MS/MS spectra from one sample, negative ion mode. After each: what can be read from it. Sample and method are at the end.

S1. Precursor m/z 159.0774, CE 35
* {59.014, 100} "C2H3O2-"
* {61.018, 5}
* {88.040, 4} "C3H6NO2-"
Assignment: The ion is C6H11N2O3-. Estimated probability 0.98. tR 359 s.

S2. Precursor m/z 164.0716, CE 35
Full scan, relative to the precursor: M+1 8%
* {72.009, 50} "C2H2NO2-"
* {91.055, 7} "C7H7- (*Cc1ccccc1)"
* {103.055, 2}
* {147.045, 100} "C9H7O2-"
* {164.071, 35} "C9H10NO2- precursor"
Assignment: Phenylalanine, NC(Cc1ccccc1)C(=O)O; C9H11NO2, [M-H]-. No standard was run. Class: Carboxylic acids and derivatives. Estimated probability 0.97. tR 276 s.
Candidates for C9H11NO2 [M-H]-, with the chance of each: Phenylalanine, NC(Cc1ccccc1)C(=O)O 97% | not listed 3%

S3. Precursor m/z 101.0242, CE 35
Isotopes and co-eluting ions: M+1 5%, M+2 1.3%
* {57.034, 7} "C3H5O-"
* {59.014, 100} "C2H3O2-"
* {83.032, 5}
* {89.071, 6}
* {101.024, 12} "C4H5O3- precursor"
Assignment: The ion is C4H5O3-. Estimated probability 1.00. tR 178 s.

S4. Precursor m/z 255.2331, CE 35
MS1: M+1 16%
* {55.065, 1}
* {59.014, 47} "C2H3O2-"
* {136.051, 1}
* {156.990, 3}
* {161.911, 2}
* {221.751, 2}
* {250.760, 1}
* {255.233, 100} "C16H31O2- precursor"
Assignment: The ion is C16H31O2-. Estimated probability 0.93. tR 344 s.
Candidates for C16H32O2 [M-H]-, with the chance of each: tetradecan-2-yl acetate, CCCCCCCCCCCCC(C)OC(C)=O 10% | tetradecan-6-yl acetate, CCCCCCCCC(CCCCC)OC(C)=O 7% | tetradecan-7-yl acetate, CCCCCCCC(CCCCCC)OC(C)=O 6% | not listed 77%

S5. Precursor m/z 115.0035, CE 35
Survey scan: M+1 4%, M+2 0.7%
* {59.013, 6} "C2H3O2-"
* {71.013, 100} "C3H3O2-"
* {90.065, 4}
* {101.992, 4}
* {115.003, 6} "C4H3O4- precursor"
Assignment: C4H3O4-; most likely C4H4O4 as [M-H]-. No structure assigned. Estimated probability 0.97. tR 322 s.
Candidates for C4H4O4 [M-H]-, with the chance of each: Fumaric acid, O=C(O)C=CC(=O)O 16% | 2-oxooxetane-3-carboxylic acid, O=C(O)C1COC1=O 8% | 2-methyl-3-oxooxirane-2-carboxylic acid, CC1(C(=O)O)OC1=O 6% | not listed 70%

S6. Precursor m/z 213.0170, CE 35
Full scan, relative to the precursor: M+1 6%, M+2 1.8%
* {78.959, 100} "O3P-"
* {96.969, 67} "H2O4P-"
* {138.980, 16} "C2H4O5P-"
Assignment: The ion is C5H10O7P-. Estimated probability 1.00. tR 364 s.

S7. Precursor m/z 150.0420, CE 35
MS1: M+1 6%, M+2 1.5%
* {66.009, 50}
* {78.009, 4} "C3N3-"
* {90.009, 4} "C4N3-"
* {107.036, 9} "C4H3N4-"
* {108.020, 7} "C4H2N3O-"
* {126.030, 23}
* {133.015, 100}
* {150.042, 23} "C5H4N5O- precursor"
Assignment: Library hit: guanine; C5H5N5O; [M-H]-; Nc1nc2nc[nH]c2c(=O)[nH]1. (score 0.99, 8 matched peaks). tR 228 s.

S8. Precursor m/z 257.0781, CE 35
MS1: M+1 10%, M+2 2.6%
* {59.013, 16} "C2H3O2-"
* {78.959, 53}
* {82.029, 22} "C4H4NO-"
* {84.045, 12} "C4H6NO-"
* {96.969, 40}
* {102.056, 11} "C4H8NO2-"
* {104.084, 9}
* {127.050, 10} "C5H7N2O2-"
* {128.035, 100} "C5H6NO3-"
* {169.097, 14} "C8H13N2O2-"
* {184.001, 55} "C7H4O6-•"
* {213.088, 20} "C9H13N2O4-"
* {239.067, 19} "C10H11N2O5-"
* {257.078, 11} "C10H13N2O6- precursor"
Assignment: The ion is C10H13N2O6-. Estimated probability 1.00. tR 357 s.

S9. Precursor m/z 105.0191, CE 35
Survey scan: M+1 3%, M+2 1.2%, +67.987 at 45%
* {59.014, 100} "C2H3O2-"
* {75.008, 4} "C2H3O3-"
* {105.019, 6} "C3H5O4- precursor"
Assignment: The ion is C3H5O4-. Estimated probability 1.00. tR 263 s.

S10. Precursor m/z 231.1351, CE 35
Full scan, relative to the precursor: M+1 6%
* {59.013, 15} "C2H3O2-"
* {68.032, 15}
* {73.040, 20} "C2H5N2O-"
* {100.012, 17}
* {111.996, 16}
* {130.087, 100} "C6H12NO2-"
* {143.118, 35} "C7H15N2O-"
* {171.138, 17}
* {187.108, 99} "C8H15N2O3-"
* {191.151, 14}
Assignment: C10H19N2O4-; most likely C10H20N2O4 as [M-H]-. No structure assigned. Class: Carboxylic acids and derivatives. Estimated probability 0.97. tR 224 s.
Candidates for C10H20N2O4 [M-H]-, with the chance of each: Threonylleucine, CC(C)CC(NC(=O)C(N)C(C)O)C(=O)O 30% | Thr-Ile, CCC(C)C(NC(=O)C(N)C(C)O)C(=O)O 20% | not listed 50%

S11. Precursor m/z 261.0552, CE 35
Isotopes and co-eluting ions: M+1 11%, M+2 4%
* {59.013, 28} "C2H3O2-"
* {74.024, 84} "C2H4NO2-"
* {83.911, 28}
* {111.868, 26}
* {139.087, 92} "C7H11N2O-"
* {175.786, 29}
* {183.077, 100} "C8H11N2O3-"
Assignment: C9H13N2O5S-; most likely C9H14N2O5S as [M-H]-. No structure assigned. Class: Carboxylic acids and derivatives. Estimated probability 0.95. tR 348 s.
Candidates for C9H14N2O5S [M-H]-, with the chance of each: O=C(O)CNC(=O)C1CCSCC(C(=O)O)N1 (in silico) 14% | 2-(1,3-thiazolidine-4-carbonylamino)pentanedioic acid, O=C(O)CCC(NC(=O)C1CSCN1)C(=O)O 3% | not listed 83%

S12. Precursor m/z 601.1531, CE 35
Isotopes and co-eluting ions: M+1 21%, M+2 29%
* {150.042, 40} "C5H4N5O-"
* {282.084, 100}
* {283.088, 2}
* {318.061, 18}
Assignment: The ion is C20H26ClN10O10-. Another ion of the same compound would help confirm this. Estimated probability 0.97. tR 294 s.

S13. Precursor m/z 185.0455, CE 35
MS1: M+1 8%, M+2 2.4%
* {68.933, 3}
* {69.034, 4}
* {79.055, 4}
* {95.050, 5} "C6H7O-"
* {97.065, 100} "C6H9O-"
* {104.066, 3}
* {110.039, 3}
Assignment: C8H9O5-; most likely C8H10O5 as [M-H]-. No structure assigned. Estimated probability 0.97. tR 347 s.
Candidates for C8H10O5 [M-H]-, with the chance of each: 3-(2-hydroxy-4-methyl-5-oxo-2H-furan-3-yl)propanoic acid, CC1=C(CCC(=O)O)C(O)OC1=O 10% | not listed 90%

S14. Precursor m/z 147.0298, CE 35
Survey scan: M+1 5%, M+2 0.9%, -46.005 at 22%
* {57.034, 56} "C3H5O-"
* {59.013, 2}
* {85.029, 61} "C4H5O2-"
* {101.024, 48} "C4H5O3-"
* {103.040, 32} "C4H7O3-"
* {129.019, 100} "C5H5O4-"
* {147.029, 11} "C5H7O5- precursor"
Assignment: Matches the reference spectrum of 2-Hydroxyglutaric acid. Formula C5H8O5, ion [M-H]-, structure O=C(O)CCC(O)C(=O)O. The isomer 3-Hydroxyglutaric acid (O=C(O)CC(O)CC(=O)O) fits about as well. Compound class: Hydroxy acids and derivatives. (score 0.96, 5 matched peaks). tR 332 s.

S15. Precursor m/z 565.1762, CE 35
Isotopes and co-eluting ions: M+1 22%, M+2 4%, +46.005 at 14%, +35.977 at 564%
* {133.015, 5}
* {150.042, 83} "C5H4N5O-"
* {282.084, 100}
* {283.087, 3}
Assignment: The ion is C20H25N10O10-. Estimated probability 0.99. tR 293 s.

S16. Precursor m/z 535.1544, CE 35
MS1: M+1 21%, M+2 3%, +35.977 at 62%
* {135.031, 53} "C5H3N4O-"
* {267.073, 100}
* {268.077, 4}
Assignment: The ion is C20H23N8O10-. Class: Purine nucleosides. Estimated probability 0.99. tR 218 s.

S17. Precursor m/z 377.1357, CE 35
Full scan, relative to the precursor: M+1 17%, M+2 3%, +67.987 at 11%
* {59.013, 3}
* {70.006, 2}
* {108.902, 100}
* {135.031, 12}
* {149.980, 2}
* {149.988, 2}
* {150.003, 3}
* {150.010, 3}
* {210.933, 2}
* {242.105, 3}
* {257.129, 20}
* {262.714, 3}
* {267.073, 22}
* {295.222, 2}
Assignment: No confident match or formula. tR 184 s.

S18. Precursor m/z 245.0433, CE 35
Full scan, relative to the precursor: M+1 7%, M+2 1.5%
* {78.959, 100} "O3P-"
* {96.969, 8} "H2O4P-"
* {152.995, 71} "C3H6O5P-"
* {171.006, 28} "C3H8O6P-"
* {245.043, 41} "C6H14O8P- precursor"
Assignment: The ion is C6H14O8P-. Estimated probability 1.00. tR 274 s.

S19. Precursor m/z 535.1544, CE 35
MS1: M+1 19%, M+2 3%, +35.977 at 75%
* {135.031, 52} "C5H3N4O-"
* {267.073, 100}
* {268.077, 3}
Assignment: The ion is C20H23N8O10-. Class: Purine nucleosides. Estimated probability 0.99. tR 188 s.

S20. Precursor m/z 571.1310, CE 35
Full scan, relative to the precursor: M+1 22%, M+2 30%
* {135.031, 23} "C5H3N4O-"
* {267.073, 100}
* {268.077, 3}
* {303.050, 5}
Assignment: The ion is C20H24ClN8O10-. Another ion of the same compound would help confirm this. Estimated probability 0.94. tR 214 s.

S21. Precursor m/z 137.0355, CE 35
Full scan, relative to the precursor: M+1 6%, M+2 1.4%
* {59.013, 3}
* {61.997, 3}
* {64.979, 3}
* {66.034, 13} "C4H4N-"
* {88.885, 4}
* {93.045, 100} "C5H5N2-"
* {99.925, 5}
* {137.035, 4} "C6H5N2O2- precursor"
Assignment: C6H5N2O2-; most likely C6H6N2O2 as [M-H]-. No structure assigned. Estimated probability 0.98. tR 242 s.
Candidates for C6H6N2O2 [M-H]-, with the chance of each: Urocanic acid, O=C(O)C=Cc1cnc[nH]1 26% | 2-aminonicotinic acid, Nc1ncccc1C(=O)O 8% | 6-aminonicotinic acid, Nc1ccc(C(=O)O)cn1 3% | not listed 63%

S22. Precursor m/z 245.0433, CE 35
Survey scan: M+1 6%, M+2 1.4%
* {78.959, 100} "O3P-"
* {96.969, 9} "H2O4P-"
* {152.995, 70} "C3H6O5P-"
* {171.006, 25} "C3H8O6P-"
* {245.043, 39} "C6H14O8P- precursor"
Assignment: The ion is C6H14O8P-. Estimated probability 1.00. tR 333 s.

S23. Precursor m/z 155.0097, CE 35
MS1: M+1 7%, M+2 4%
* {59.014, 100} "C2H3O2-"
* {76.970, 3}
* {111.020, 36} "C4H3N2O2-"
Assignment: C5H3N2O4-; most likely C5H4N2O4 as [M-H]-. No structure assigned. Estimated probability 0.96. tR 180 s.
Candidates for C5H4N2O4 [M-H]-, with the chance of each: Orotic acid, O=C(O)c1cc(O)nc(O)n1 15% | not listed 85%

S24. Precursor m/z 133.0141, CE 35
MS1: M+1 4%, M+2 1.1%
* {71.014, 100} "C3H3O2-"
* {72.993, 27} "C2HO3-"
* {89.024, 7} "C3H5O3-"
* {115.003, 96} "C4H3O4-"
* {133.014, 21} "C4H5O5- precursor"
Assignment: The ion is C4H5O5-. Class: Hydroxy acids and derivatives. Estimated probability 1.00. tR 359 s.

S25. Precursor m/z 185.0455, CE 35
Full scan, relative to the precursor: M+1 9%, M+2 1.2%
* {69.034, 3}
* {79.055, 4}
* {95.050, 6} "C6H7O-"
* {97.066, 100} "C6H9O-"
Assignment: C8H9O5-; most likely C8H10O5 as [M-H]-. No structure assigned. Estimated probability 0.97. tR 303 s.
Candidates for C8H10O5 [M-H]-, with the chance of each: 3-(2-hydroxy-4-methyl-5-oxo-2H-furan-3-yl)propanoic acid, CC1=C(CCC(=O)O)C(O)OC1=O 10% | not listed 90%

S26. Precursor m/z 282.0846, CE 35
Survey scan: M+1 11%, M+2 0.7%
* {107.036, 4} "C4H3N4-"
* {108.020, 6} "C4H2N3O-"
* {126.031, 8} "C4H4N3O2-"
* {133.015, 34}
* {150.042, 100} "C5H4N5O- (*n1cnc2c(=O)nc(N)[nH]c21)"
* {282.084, 13} "C10H12N5O5- precursor"
Assignment: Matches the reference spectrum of Guanosine. Formula C10H13N5O5, ion [M-H]-, structure Nc1nc(=O)c2ncn(C3OC(CO)C(O)C3O)c2[nH]1. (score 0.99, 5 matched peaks). tR 292 s.

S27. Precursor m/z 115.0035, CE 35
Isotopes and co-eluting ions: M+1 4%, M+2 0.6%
* {51.053, 5}
* {59.013, 8} "C2H3O2-"
* {71.014, 100} "C3H3O2-"
* {81.040, 5}
* {99.058, 5}
* {115.003, 13} "C4H3O4- precursor"
Assignment: C4H3O4-; most likely C4H4O4 as [M-H]-. No structure assigned. Estimated probability 0.98. tR 349 s.
Candidates for C4H4O4 [M-H]-, with the chance of each: Fumaric acid, O=C(O)C=CC(=O)O 32% | 2-oxooxetane-3-carboxylic acid, O=C(O)C1COC1=O 7% | 3-hydroxy-4-oxobut-2-enoic acid, O=CC(O)=CC(=O)O 5% | not listed 56%

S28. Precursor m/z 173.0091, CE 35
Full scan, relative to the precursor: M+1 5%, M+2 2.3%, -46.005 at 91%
* {71.013, 7} "C3H3O2-"
* {85.029, 100} "C4H5O2-"
* {111.008, 9} "C5H3O3-"
* {115.003, 5} "C4H3O4-"
* {129.019, 7} "C5H5O4-"
Assignment: The ion is C6H5O6-. Class: Carboxylic acids and derivatives. Estimated probability 1.00. tR 320 s.

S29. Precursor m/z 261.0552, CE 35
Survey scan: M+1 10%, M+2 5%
* {59.014, 26} "C2H3O2-"
* {69.039, 6}
* {74.024, 100} "C2H4NO2-"
* {108.902, 10}
* {110.899, 29}
* {111.056, 12} "C5H7N2O-"
* {128.071, 8} "C6H10NO2-"
* {139.087, 52} "C7H11N2O-"
* {148.020, 5}
* {149.889, 6}
* {171.077, 12} "C7H11N2O3-"
* {183.077, 83} "C8H11N2O3-"
* {215.067, 15} "C8H11N2O5-"
* {223.839, 8}
Assignment: C9H13N2O5S-; most likely C9H14N2O5S as [M-H]-. No structure assigned. Class: Carboxylic acids and derivatives. Estimated probability 0.96. tR 313 s.
Candidates for C9H14N2O5S [M-H]-, with the chance of each: O=C(O)CNC(=O)C1CCSCC(C(=O)O)N1 (in silico) 14% | 2-(1,3-thiazolidine-4-carbonylamino)pentanedioic acid, O=C(O)CCC(NC(=O)C1CSCN1)C(=O)O 3% | not listed 83%

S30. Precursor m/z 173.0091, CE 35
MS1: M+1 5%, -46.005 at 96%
* {51.898, 7}
* {54.058, 8}
* {54.082, 7}
* {85.029, 100} "C4H5O2-"
* {93.878, 8}
* {106.147, 7}
* {107.902, 8}
Assignment: The ion is C6H5O6-. Class: Carboxylic acids and derivatives. Estimated probability 1.00. tR 265 s.

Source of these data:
Source: Vibrio cholerae
Instrument: Thermo Fusion Orbitrap
Method: hilic neg
Material: bacterial cells
Strain: N16961 background
Sample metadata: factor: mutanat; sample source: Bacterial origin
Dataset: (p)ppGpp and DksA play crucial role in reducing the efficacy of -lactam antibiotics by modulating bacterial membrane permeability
